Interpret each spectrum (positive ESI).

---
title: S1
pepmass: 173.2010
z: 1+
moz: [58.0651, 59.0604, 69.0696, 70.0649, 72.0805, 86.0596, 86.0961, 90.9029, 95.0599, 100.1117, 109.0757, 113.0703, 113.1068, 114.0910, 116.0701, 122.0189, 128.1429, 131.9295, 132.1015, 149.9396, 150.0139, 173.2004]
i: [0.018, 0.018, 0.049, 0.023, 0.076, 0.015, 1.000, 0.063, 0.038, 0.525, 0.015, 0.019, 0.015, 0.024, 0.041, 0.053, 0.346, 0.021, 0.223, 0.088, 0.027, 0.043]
Ion C10H25N2+, likely [M+H]+ of C10H24N2; structure open. Likely class: Organonitrogen compounds. Observed at 1.0 min.
Assigned peaks: 69.0696: C5H9+; 72.0805: C4H10N+; 86.0961: C5H12N+ (C5H13N lost); 100.1117: C6H14N+ (C4H11N lost); 128.1429: C8H18N+ (C2H7N lost); 173.2004: precursor

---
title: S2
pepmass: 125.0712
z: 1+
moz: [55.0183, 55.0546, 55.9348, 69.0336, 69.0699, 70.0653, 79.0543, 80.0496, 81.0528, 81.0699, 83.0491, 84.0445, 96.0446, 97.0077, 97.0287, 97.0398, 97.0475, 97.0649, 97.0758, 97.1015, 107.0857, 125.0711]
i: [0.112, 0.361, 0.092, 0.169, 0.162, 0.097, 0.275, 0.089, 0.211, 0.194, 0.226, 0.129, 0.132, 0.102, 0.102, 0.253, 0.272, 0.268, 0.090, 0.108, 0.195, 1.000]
Composition C6H9N2O+; not identified further. Observed at 1.1 min.
Assigned peaks: 55.0183: C3H3O+ (C3H6N2 lost); 55.0546: C4H7+ (C2H2N2O lost); 69.0336: C4H5O+ (C2H4N2 lost); 69.0699: C5H9+ (CN2O lost); 70.0653: C4H8N+ (C2HNO lost); 80.0496: C5H6N+ (CH3NO lost); 83.0491: C5H7O+ (CH2N2 lost); 84.0445: C4H6NO+ (C2H3N lost); 96.0446: C5H6NO+ (CH3N lost); 97.0398: C4H5N2O+ (C2H4 lost); 97.0758: C5H9N2+ (CO lost); 125.0711: precursor

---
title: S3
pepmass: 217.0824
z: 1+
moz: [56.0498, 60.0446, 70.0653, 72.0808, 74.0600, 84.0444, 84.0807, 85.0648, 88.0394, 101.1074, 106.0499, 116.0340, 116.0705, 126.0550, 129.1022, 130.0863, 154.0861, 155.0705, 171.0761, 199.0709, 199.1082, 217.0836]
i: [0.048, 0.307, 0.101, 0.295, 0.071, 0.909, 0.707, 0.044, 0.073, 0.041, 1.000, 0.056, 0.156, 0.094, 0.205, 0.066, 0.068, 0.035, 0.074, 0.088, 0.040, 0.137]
Composition C8H13N2O5+; not identified further. Likely class: Carboxylic acids and derivatives. Observed at 1.1 min.
Assigned peaks: 56.0498: C3H6N+; 60.0446: C2H6NO+; 70.0653: C4H8N+; 72.0808: C4H10N+; 74.0600: C3H8NO+; 84.0444: C4H6NO+; 84.0807: C5H10N+; 85.0648: C5H9O+; 88.0394: C3H6NO2+; 101.1074: C5H13N2+; 106.0499: C3H8NO3+; 116.0340: C4H6NO3+; 116.0705: C5H10NO2+; 126.0550: C6H8NO2+ (C2H5NO3 lost); 129.1022: C6H13N2O+ (C2O4 lost); 130.0863: C6H12NO2+ (C2HNO3 lost); 171.0761: C7H11N2O3+ (CH2O2 lost); 199.0709: C8H11N2O4+ (H2O lost); 217.0836: precursor

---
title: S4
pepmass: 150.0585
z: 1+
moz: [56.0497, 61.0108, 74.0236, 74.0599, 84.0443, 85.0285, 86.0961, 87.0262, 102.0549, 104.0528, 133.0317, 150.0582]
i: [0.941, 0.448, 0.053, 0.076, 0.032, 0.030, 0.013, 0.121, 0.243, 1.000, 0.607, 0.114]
C5H11NO2S, seen as [M+H]+. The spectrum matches Methionine, CSCCC(N)C(=O)O (MSI level 2). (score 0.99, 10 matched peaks). Observed at 1.1 min.
Assigned peaks: 56.0497: C3H6N+ (C2H6O2S lost); 61.0108: C2H5S+ (C3H7NO2 lost); 74.0236: C2H4NO2+ (C3H8S lost); 74.0599: C3H8NO+ (C2H4OS lost); 84.0443: C4H6NO+ (CH6OS lost); 85.0285: C4H5O2+ (CH7NS lost); 87.0262: C4H7S+ (CH5NO2 lost); 102.0549: C4H8NO2+ (CH4S lost); 104.0528: C4H10NS+ (CH2O2 lost); 133.0317: C5H9O2S+ (NH3 lost); 150.0582: precursor

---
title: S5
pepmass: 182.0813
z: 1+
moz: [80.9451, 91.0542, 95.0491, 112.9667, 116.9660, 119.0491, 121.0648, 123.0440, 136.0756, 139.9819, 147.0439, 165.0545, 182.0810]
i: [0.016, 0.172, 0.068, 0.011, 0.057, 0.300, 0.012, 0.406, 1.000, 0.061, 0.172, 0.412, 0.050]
Composition C9H12NO3+; not identified further. Observed at 1.1 min.
Assigned peaks: 91.0542: C7H7+ (C2H5NO3 lost); 95.0491: C6H7O+ (C3H5NO2 lost); 119.0491: C8H7O+ (CH5NO2 lost); 123.0440: C7H7O2+ (C2H5NO lost); 136.0756: C8H10NO+ (CH2O2 lost); 147.0439: C9H7O2+ (H2O + NH3 lost); 165.0545: C9H9O3+ (NH3 lost); 182.0810: precursor

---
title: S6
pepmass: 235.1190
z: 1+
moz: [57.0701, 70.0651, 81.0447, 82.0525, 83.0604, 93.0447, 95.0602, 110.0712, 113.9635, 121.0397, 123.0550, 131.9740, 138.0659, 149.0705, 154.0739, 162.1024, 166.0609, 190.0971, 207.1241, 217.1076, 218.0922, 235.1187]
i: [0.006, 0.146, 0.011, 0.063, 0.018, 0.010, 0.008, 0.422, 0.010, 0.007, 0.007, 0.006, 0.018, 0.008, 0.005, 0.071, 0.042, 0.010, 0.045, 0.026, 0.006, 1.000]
Composition C11H15N4O2+; not identified further. Likely class: Carboxylic acids and derivatives. Observed at 1.1 min.
Assigned peaks: 70.0651: C4H8N+; 83.0604: C4H7N2+; 110.0712: C5H8N3+; 138.0659: C6H8N3O+ (C5H7NO lost); 162.1024: C9H12N3+ (C2H3NO2 lost); 166.0609: C7H8N3O2+ (C4H7N lost); 207.1241: C10H15N4O+ (CO lost); 217.1076: C11H13N4O+ (H2O lost); 235.1187: precursor

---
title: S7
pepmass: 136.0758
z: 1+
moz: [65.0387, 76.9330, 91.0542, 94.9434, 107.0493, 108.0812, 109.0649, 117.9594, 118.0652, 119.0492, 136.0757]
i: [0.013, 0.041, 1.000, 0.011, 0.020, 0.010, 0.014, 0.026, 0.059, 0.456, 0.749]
Composition C8H10NO+; not identified further. May be an in-source fragment. Observed at 1.1 min.
Assigned peaks: 91.0542: C7H7+ (CH3NO lost); 118.0652: C8H8N+ (H2O lost); 119.0492: C8H7O+ (NH3 lost); 136.0757: precursor

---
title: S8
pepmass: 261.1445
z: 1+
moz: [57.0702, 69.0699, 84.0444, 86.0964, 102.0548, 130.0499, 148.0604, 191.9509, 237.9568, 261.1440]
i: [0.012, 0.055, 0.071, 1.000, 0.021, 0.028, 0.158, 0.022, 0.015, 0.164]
Formula C11H20N2O5, ion [M+H]+. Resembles Leu-Glu (CC(C)CC(N)C(=O)NC(CCC(=O)O)C(=O)O) but not peak for peak; possibly an isomer. Ambiguous: Isoleucylglutamate (CCC(C)C(N)C(=O)NC(CCC(=O)O)C(=O)O) fits too. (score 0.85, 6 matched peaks). Observed at 1.1 min.
Assigned peaks: 57.0702: C4H9+; 69.0699: C5H9+; 84.0444: C4H6NO+; 86.0964: C5H12N+; 102.0548: C4H8NO2+; 130.0499: C5H8NO3+; 148.0604: C5H10NO4+; 261.1440: precursor

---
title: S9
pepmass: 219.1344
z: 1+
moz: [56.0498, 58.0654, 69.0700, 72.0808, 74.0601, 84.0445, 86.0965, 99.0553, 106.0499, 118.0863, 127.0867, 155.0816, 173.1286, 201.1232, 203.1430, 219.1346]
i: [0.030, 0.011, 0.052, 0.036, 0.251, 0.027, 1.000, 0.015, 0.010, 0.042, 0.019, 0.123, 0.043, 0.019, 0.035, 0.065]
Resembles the [M+H]+ spectrum of gamma-Glutamyl-2-aminobutyric acid (CCC(NC(=O)CCC(N)C(=O)O)C(=O)O, m/z 233.1132); the precursor differs by +H2 -O. That gives C9H18N2O4 ([M+H]+). Likely change: a carbonyl reduced to CH2. The scaffold is a hypothesis. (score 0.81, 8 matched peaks). Observed at 1.1 min.
Assigned peaks: 56.0498: C3H6N+; 69.0700: C5H9+; 72.0808: C4H10N+; 74.0601: C3H8NO+; 84.0445: C4H6NO+; 86.0965: C5H12N+; 118.0863: C5H12NO2+; 173.1286: C8H17N2O2+ (CH2O2 lost); 219.1346: precursor

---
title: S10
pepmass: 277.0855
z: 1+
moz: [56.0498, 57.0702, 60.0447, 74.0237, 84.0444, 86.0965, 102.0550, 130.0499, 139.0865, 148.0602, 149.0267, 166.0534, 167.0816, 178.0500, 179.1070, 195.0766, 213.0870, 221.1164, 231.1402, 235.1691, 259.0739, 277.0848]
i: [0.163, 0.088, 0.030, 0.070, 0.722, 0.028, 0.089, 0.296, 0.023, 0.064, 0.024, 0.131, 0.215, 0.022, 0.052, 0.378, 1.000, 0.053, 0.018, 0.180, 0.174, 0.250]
Composition C10H17N2O5S+; not identified further. Likely class: Carboxylic acids and derivatives. Observed at 1.1 min.
Assigned peaks: 56.0498: C3H6N+; 57.0702: C4H9+; 74.0237: C2H4NO2+; 84.0444: C4H6NO+; 102.0550: C4H8NO2+; 130.0499: C5H8NO3+; 148.0602: C5H10NO4+; 166.0534: C5H12NO3S+; 167.0816: C8H11N2O2+; 195.0766: C9H11N2O3+ (CH6O2S lost); 213.0870: C9H13N2O4+ (CH4OS lost); 259.0739: C10H15N2O4S+ (H2O lost); 277.0848: precursor

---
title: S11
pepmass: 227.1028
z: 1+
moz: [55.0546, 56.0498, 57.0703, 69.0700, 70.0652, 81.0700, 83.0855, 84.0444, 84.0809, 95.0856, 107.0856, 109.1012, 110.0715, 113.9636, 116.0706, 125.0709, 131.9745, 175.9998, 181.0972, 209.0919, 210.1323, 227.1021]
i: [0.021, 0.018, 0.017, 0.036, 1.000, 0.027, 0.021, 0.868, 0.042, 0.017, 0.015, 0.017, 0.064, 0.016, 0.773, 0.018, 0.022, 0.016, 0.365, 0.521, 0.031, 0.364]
C10H14N2O4, seen as [M+H]+. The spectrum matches PyroGlu-Pro, C1CCC(C(=O)O)N1C(=O)C1CCC(=O)N1 (MSI level 2). Class: Organic acids and derivatives > Carboxylic acids and derivatives. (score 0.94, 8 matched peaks). Observed at 1.2 min.
Assigned peaks: 56.0498: C3H6N+; 70.0652: C4H8N+ pyrrolinium (proline/pyrrolidine immonium); 84.0444: C4H6NO+ (piece *C1CCC(=O)N1); 84.0809: C5H10N+; 116.0706: C5H10NO2+; 125.0709: C6H9N2O+; 181.0972: C9H13N2O2+ (CH2O2 lost); 209.0919: C10H13N2O3+ (H2O lost); 227.1021: precursor

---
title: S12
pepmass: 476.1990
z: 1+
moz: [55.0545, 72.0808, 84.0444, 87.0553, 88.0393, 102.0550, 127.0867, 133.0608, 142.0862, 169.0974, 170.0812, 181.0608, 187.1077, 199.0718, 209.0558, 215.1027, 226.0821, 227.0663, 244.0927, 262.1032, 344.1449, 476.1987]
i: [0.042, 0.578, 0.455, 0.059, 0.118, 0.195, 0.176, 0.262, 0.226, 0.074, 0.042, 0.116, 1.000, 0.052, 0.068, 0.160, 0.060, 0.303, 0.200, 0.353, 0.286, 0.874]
Ion C18H30N5O10+, likely [M+H]+ of C18H29N5O10; structure open. Observed at 1.2 min.
Ranked candidates for C18H29N5O10 [M+H]+: CC(C)C(NC(=O)C(N)CC(=O)O)C(=O)NC(CCC(=O)O)C(=O)NC(CC(N)=O)C(=O)O (in silico), p=20%; none of these, p=80%
Assigned peaks: 55.0545: C4H7+; 72.0808: C4H10N+; 84.0444: C4H6NO+; 87.0553: C3H7N2O+; 88.0393: C3H6NO2+; 102.0550: C4H8NO2+; 127.0867: C6H11N2O+; 133.0608: C4H9N2O3+; 142.0862: C7H12NO2+; 169.0974: C8H13N2O2+; 170.0812: C8H12NO3+; 181.0608: C8H9N2O3+; 187.1077: C8H15N2O3+; 199.0718: C8H11N2O4+; 209.0558: C9H9N2O4+; 215.1027: C9H15N2O4+; 226.0821: C9H12N3O4+; 227.0663: C9H11N2O5+; 244.0927: C9H14N3O5+; 262.1032: C9H16N3O6+; 344.1449: C14H22N3O7+; 476.1987: precursor

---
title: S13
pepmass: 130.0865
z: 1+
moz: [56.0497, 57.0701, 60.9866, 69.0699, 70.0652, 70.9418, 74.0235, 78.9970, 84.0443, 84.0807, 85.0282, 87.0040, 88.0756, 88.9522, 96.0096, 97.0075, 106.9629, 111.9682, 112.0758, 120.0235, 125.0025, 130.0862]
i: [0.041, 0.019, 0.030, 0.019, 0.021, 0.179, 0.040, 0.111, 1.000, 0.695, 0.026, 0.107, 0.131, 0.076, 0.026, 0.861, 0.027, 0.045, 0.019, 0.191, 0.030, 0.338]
Composition C6H12NO2+; not identified further. Observed at 1.2 min.
Ranked candidates for C6H11NO2 [M+H]+: Pipecolic acid, O=C(O)C1CCCCN1, p=28%; 2-iminohexanoic acid, CCCCC(=N)C(=O)O, p=4%; 2-imino-3-methylpentanoic acid, CCC(C)C(=N)C(=O)O, p=3%; none of these, p=65%
Assigned peaks: 56.0497: C3H6N+ (C3H6O2 lost); 74.0235: C2H4NO2+ (C4H8 lost); 84.0443: C4H6NO+ (C2H6O lost); 84.0807: C5H10N+ (CH2O2 lost); 88.0756: C4H10NO+ (C2H2O lost); 130.0862: precursor

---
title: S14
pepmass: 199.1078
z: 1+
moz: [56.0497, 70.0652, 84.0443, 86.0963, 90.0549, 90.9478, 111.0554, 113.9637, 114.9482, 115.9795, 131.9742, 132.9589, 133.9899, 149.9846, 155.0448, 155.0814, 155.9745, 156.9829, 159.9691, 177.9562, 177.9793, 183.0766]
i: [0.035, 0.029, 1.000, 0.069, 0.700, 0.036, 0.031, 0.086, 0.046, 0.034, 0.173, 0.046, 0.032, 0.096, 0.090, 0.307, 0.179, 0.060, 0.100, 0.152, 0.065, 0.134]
Composition C9H15N2O3+; not identified further. Observed at 1.2 min.
Assigned peaks: 84.0443: C4H6NO+; 86.0963: C5H12N+; 90.0549: C3H8NO2+; 155.0448: C6H7N2O3+ (C3H8 lost); 155.0814: C7H11N2O2+ (C2H4O lost); 183.0766: C8H11N2O3+ (CH4 lost)

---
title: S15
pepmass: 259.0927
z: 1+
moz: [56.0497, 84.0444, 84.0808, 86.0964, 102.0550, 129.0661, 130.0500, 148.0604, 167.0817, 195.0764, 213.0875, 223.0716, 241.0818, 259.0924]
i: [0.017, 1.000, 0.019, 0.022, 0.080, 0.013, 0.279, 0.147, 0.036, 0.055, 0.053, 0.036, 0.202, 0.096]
Composition C10H15N2O6+; not identified further. Observed at 1.2 min.
Assigned peaks: 84.0444: C4H6NO+; 102.0550: C4H8NO2+; 130.0500: C5H8NO3+; 148.0604: C5H10NO4+; 195.0764: C9H11N2O3+ (CH2O2 + H2O lost); 213.0875: C9H13N2O4+ (CH2O2 lost); 241.0818: C10H13N2O5+ (H2O lost); 259.0924: precursor

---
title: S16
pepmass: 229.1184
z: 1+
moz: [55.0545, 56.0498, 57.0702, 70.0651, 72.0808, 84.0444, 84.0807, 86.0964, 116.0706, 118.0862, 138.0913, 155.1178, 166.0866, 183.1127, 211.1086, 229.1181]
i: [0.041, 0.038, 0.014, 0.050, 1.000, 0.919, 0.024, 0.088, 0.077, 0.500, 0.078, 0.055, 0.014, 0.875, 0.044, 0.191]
Composition C10H17N2O4+; not identified further. Likely class: Carboxylic acids and derivatives. Observed at 1.2 min.
Assigned peaks: 55.0545: C4H7+; 70.0651: C4H8N+; 72.0808: C4H10N+; 84.0444: C4H6NO+; 86.0964: C5H12N+; 116.0706: C5H10NO2+; 118.0862: C5H12NO2+; 138.0913: C8H12NO+ (C2H5NO3 lost); 155.1178: C8H15N2O+ (C2H2O3 lost); 183.1127: C9H15N2O2+ (CH2O2 lost); 211.1086: C10H15N2O3+ (H2O lost); 229.1181: precursor

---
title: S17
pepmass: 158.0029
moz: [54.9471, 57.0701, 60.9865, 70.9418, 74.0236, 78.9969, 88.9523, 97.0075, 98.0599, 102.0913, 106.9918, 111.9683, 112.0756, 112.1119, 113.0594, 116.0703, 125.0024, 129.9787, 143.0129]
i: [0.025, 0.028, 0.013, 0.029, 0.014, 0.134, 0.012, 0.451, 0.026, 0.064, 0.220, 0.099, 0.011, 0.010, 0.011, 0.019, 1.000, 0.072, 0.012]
Not annotated. Observed at 1.2 min.

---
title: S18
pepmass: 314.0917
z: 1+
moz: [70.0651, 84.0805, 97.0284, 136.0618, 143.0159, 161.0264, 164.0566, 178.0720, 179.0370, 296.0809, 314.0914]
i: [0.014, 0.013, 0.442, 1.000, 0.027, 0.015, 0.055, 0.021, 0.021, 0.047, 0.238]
[M+H]+ of 5'-Deoxy-5'-(methylsulfinyl)adenosine (C11H15N5O4S); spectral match. CS(=O)CC1OC(n2cnc3c(N)ncnc32)C(O)C1O. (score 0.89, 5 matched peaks). Observed at 1.3 min.
Assigned peaks: 70.0651: C4H8N+; 97.0284: C5H5O2+; 136.0618: C5H6N5+ protonated adenine; 143.0159: C6H7O2S+; 164.0566: C6H6N5O+; 178.0720: C7H8N5O+; 314.0914: precursor

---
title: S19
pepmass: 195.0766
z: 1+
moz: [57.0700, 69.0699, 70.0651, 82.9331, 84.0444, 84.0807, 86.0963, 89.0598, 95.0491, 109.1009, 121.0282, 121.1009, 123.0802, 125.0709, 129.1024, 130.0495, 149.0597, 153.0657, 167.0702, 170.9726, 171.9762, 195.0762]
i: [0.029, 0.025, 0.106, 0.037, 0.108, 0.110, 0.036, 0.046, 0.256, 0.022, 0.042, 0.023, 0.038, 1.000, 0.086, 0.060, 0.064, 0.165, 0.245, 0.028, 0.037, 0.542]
Composition C9H11N2O3+; not identified further. Observed at 1.3 min.
Assigned peaks: 70.0651: C4H8N+; 84.0444: C4H6NO+; 95.0491: C6H7O+; 121.0282: C7H5O2+ (C2H6N2O lost); 125.0709: C6H9N2O+ (C3H2O2 lost); 130.0495: C5H8NO3+ (C4H3N lost); 153.0657: C7H9N2O2+ (C2H2O lost); 195.0762: precursor

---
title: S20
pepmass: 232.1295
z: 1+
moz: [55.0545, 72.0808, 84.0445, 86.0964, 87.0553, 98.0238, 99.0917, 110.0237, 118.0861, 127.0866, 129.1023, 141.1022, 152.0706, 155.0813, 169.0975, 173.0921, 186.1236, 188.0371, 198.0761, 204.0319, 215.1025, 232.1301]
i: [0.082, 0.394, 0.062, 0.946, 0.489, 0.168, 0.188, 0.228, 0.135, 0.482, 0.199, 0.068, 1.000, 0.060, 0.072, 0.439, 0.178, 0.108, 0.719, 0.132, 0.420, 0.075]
Ion C9H18N3O4+, likely [M+H]+ of C9H17N3O4; structure open. Likely class: Carboxylic acids and derivatives. Observed at 1.3 min.
Ranked candidates for C9H17N3O4 [M+H]+: Asn-Val, CC(C)C(NC(=O)C(N)CC(N)=O)C(=O)O, p=32%; none of these, p=68%
Assigned peaks: 55.0545: C4H7+; 72.0808: C4H10N+; 84.0445: C4H6NO+; 86.0964: C5H12N+; 87.0553: C3H7N2O+; 98.0238: C4H4NO2+; 99.0917: C5H11N2+; 110.0237: C5H4NO2+; 118.0861: C5H12NO2+; 127.0866: C6H11N2O+; 129.1023: C6H13N2O+; 141.1022: C7H13N2O+ (C2H5NO3 lost); 152.0706: C8H10NO2+ (CH8N2O2 lost); 155.0813: C7H11N2O2+ (C2H7NO2 lost); 169.0975: C8H13N2O2+ (CH5NO2 lost); 173.0921: C7H13N2O3+ (C2H5NO lost); 186.1236: C8H16N3O2+ (CH2O2 lost); 215.1025: C9H15N2O4+ (NH3 lost); 232.1301: precursor

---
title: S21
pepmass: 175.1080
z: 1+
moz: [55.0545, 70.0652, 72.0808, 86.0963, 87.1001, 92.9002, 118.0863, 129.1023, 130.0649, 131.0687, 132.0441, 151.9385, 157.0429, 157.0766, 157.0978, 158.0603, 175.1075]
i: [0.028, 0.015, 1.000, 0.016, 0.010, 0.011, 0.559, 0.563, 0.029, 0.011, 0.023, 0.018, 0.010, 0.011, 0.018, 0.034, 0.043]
Level 2: Gly-Val | C7H14N2O3 | [M+H]+ | CC(C)C(NC(=O)CN)C(=O)O Ambiguous: CC(CC(N)=O)NC(C)C(=O)O fits too. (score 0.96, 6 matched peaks). Observed at 1.3 min.
Assigned peaks: 55.0545: C4H7+; 70.0652: C4H8N+; 72.0808: C4H10N+; 118.0863: C5H12NO2+ (C2H3NO lost); 129.1023: C6H13N2O+ (CH2O2 lost); 157.0978: C7H13N2O2+ (H2O lost); 175.1075: precursor

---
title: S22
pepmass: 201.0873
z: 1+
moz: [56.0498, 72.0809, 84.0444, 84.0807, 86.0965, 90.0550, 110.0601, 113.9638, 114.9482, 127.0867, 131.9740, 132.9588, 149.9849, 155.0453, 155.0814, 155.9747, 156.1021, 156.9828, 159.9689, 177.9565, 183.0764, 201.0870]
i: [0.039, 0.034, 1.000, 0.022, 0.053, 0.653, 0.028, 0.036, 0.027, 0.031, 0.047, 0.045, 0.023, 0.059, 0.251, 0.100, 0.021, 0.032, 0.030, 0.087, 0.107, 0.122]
Composition C8H13N2O4+; not identified further. Likely class: Carboxylic acids and derivatives. Observed at 1.3 min.
Assigned peaks: 84.0444: C4H6NO+; 86.0965: C5H12N+; 90.0550: C3H8NO2+; 155.0453: C6H7N2O3+ (C2H6O lost); 155.0814: C7H11N2O2+ (CH2O2 lost); 183.0764: C8H11N2O3+ (H2O lost); 201.0870: precursor

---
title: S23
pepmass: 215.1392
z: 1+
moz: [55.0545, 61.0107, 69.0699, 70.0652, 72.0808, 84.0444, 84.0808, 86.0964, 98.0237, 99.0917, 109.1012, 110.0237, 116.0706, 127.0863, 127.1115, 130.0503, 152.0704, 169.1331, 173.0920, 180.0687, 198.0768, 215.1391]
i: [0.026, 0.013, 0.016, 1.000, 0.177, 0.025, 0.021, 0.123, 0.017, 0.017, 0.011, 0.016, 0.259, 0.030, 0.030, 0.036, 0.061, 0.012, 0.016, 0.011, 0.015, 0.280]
C10H18N2O3, [M+H]+: H-Pro-Val-OH or an isomer (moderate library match). CC(C)C(NC(=O)C1CCCN1)C(=O)O. Belongs to Organic acids and derivatives > Carboxylic acids and derivatives. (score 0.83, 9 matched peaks). Observed at 1.3 min.
Assigned peaks: 55.0545: C4H7+; 69.0699: C5H9+; 70.0652: C4H8N+; 72.0808: C4H10N+; 84.0444: C4H6NO+; 84.0808: C5H10N+; 86.0964: C5H12N+; 116.0706: C5H10NO2+ (C5H9NO lost); 169.1331: C9H17N2O+ (CH2O2 lost); 215.1391: precursor

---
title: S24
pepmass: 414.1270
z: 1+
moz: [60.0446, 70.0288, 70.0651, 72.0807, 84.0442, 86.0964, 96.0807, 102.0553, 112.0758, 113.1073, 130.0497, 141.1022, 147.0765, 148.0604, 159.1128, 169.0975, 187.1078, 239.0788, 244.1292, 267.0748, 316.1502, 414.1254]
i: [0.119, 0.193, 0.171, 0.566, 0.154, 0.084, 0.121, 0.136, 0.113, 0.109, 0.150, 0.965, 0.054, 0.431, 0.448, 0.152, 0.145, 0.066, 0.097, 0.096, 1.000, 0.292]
Ion C13H25N3O10P+, likely [M+H]+ of C13H24N3O10P; structure open. Observed at 1.3 min.
Ranked candidates for C13H24N3O10P [M+H]+: CC(C)C(NC(=O)C(N)COP(=O)(O)O)C(=O)NC(CCC(=O)O)C(=O)O (in silico), p=21%; none of these, p=79%
Assigned peaks: 60.0446: C2H6NO+; 70.0288: C3H4NO+; 70.0651: C4H8N+; 72.0807: C4H10N+; 84.0442: C4H6NO+; 86.0964: C5H12N+; 96.0807: C6H10N+; 102.0553: C4H8NO2+; 112.0758: C6H10NO+; 113.1073: C6H13N2+; 130.0497: C5H8NO3+; 141.1022: C7H13N2O+; 147.0765: C5H11N2O3+; 148.0604: C5H10NO4+; 159.1128: C7H15N2O2+; 169.0975: C8H13N2O2+; 187.1078: C8H15N2O3+; 239.0788: C7H16N2O5P+; 244.1292: C10H18N3O4+; 267.0748: C8H16N2O6P+; 316.1502: C13H22N3O6+ (H3PO4 lost); 414.1254: precursor

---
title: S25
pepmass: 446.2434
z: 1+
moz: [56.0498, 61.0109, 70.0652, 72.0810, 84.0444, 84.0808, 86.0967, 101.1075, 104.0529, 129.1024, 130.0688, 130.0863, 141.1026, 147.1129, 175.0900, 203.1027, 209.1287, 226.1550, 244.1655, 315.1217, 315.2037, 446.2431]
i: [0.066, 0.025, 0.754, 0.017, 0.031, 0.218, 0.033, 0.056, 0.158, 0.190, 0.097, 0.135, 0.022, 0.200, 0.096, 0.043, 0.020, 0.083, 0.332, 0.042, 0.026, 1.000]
Ion C19H36N5O5S+, likely [M+H]+ of C19H35N5O5S; structure open. Observed at 1.3 min.
Ranked candidates for C19H35N5O5S [M+H]+: CSCCC(N)C(=O)NC(C)C(=O)N1CCCC1C(=O)NC(CCCCN)C(=O)O (in silico), p=23%; none of these, p=77%
Assigned peaks: 56.0498: C3H6N+; 70.0652: C4H8N+; 84.0444: C4H6NO+; 84.0808: C5H10N+; 86.0967: C5H12N+; 101.1075: C5H13N2+; 104.0529: C4H10NS+; 129.1024: C6H13N2O+; 130.0688: C6H12NS+; 130.0863: C6H12NO2+; 147.1129: C6H15N2O2+; 175.0900: C7H15N2OS+; 203.1027: C8H15N2O4+; 226.1550: C11H20N3O2+; 244.1655: C11H22N3O3+; 446.2431: precursor

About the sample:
Instrument: Q Exactive
Sample metadata: run type: blank
Project: P aeruginosa specialized metabolome
Repository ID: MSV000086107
